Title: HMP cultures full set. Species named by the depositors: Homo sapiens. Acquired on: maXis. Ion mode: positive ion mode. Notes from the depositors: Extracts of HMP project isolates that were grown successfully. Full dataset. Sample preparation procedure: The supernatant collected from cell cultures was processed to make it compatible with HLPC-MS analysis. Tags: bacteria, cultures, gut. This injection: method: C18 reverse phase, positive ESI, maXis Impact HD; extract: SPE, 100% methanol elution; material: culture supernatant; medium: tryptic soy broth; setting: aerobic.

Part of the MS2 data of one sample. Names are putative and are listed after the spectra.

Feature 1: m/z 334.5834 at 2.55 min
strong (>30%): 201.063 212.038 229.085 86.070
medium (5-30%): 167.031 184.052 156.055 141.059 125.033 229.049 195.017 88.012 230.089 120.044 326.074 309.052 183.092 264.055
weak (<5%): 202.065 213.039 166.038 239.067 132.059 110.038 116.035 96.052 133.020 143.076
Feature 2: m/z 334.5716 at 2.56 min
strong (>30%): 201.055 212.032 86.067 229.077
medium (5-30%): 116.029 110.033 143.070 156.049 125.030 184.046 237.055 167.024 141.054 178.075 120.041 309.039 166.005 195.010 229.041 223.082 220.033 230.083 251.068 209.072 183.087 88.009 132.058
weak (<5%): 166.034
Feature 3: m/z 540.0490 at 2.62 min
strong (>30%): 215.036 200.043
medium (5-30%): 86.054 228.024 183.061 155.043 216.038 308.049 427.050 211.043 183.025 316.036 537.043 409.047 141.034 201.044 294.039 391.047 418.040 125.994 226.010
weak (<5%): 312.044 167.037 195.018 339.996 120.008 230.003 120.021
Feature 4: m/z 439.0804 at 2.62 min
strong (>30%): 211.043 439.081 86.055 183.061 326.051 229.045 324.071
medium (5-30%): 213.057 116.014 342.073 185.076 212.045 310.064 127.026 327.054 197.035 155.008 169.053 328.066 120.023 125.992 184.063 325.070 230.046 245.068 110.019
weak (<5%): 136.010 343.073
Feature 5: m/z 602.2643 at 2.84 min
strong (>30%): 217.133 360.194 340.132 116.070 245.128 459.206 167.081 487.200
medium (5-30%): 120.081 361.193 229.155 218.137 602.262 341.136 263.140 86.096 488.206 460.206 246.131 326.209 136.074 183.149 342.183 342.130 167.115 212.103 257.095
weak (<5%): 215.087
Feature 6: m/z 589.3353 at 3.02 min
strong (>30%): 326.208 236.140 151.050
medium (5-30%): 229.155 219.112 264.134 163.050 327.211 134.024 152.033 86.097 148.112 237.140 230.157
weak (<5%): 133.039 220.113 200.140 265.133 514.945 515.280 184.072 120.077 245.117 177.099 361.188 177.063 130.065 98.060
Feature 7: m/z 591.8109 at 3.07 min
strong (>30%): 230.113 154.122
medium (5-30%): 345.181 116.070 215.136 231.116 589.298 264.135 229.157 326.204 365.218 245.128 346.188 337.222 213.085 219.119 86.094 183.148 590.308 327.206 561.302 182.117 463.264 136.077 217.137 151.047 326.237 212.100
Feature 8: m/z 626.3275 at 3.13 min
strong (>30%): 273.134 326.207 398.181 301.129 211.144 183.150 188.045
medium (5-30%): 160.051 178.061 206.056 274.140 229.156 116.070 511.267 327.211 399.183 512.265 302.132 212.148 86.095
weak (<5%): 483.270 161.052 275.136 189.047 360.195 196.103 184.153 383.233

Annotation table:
1 (334.5834): Not annotated.
2 (334.5716): Unknown.
3 (540.0490): No annotation.
4 (439.0804): No annotation.
5 (602.2643): C29H40N5O7S+; most likely C29H39N5O7S as [M+H]+. No structure assigned.
Peaks: 86.096 C5H12N+; 116.070 C5H10NO2+; 167.081 C8H11N2O2+; 183.149 C10H19N2O+; 212.103 C9H14N3O3+; 217.133 C13H17N2O+; 229.155 C11H21N2O3+; 245.128 C14H17N2O2+; 340.132 C15H22N3O4S+; 602.262 C29H40N5O7S+ precursor
Chance of each structure for C29H39N5O7S [M+H]+: 0.21 CSCCC(NC(=O)C1CCC(=O)N1)C(=O)N1CCCC1C(=O)NC(Cc1ccccc1)C(=O)N1CCCC1C(=O)O (in silico); 0.79 something else
6 (589.3353): C29H45N6O7+; most likely C29H44N6O7 as [M+H]+. No structure assigned. (p = 0.93).
Peaks: 86.097 C5H12N+; 133.039 C7H5N2O+; 134.024 C7H4NO2+; 148.112 C10H14N+; 151.050 C7H7N2O2+; 163.050 C8H7N2O2+; 219.112 C12H15N2O2+; 229.155 C11H21N2O3+; 236.140 C12H18N3O2+; 237.140 C16H17N2+; 264.134 C13H18N3O3+
7 (591.8109): No confident match or formula.
8 (626.3275): C31H44N7O7+; most likely C31H43N7O7 as [M+H]+. No structure assigned.
Peaks: 116.070 C5H10NO2+; 160.051 C8H6N3O+; 178.061 C8H8N3O2+; 183.150 C10H19N2O+; 188.045 C9H6N3O2+; 206.056 C9H8N3O3+; 211.144 C11H19N2O2+; 229.156 C14H19N3+•; 398.181 C20H24N5O4+
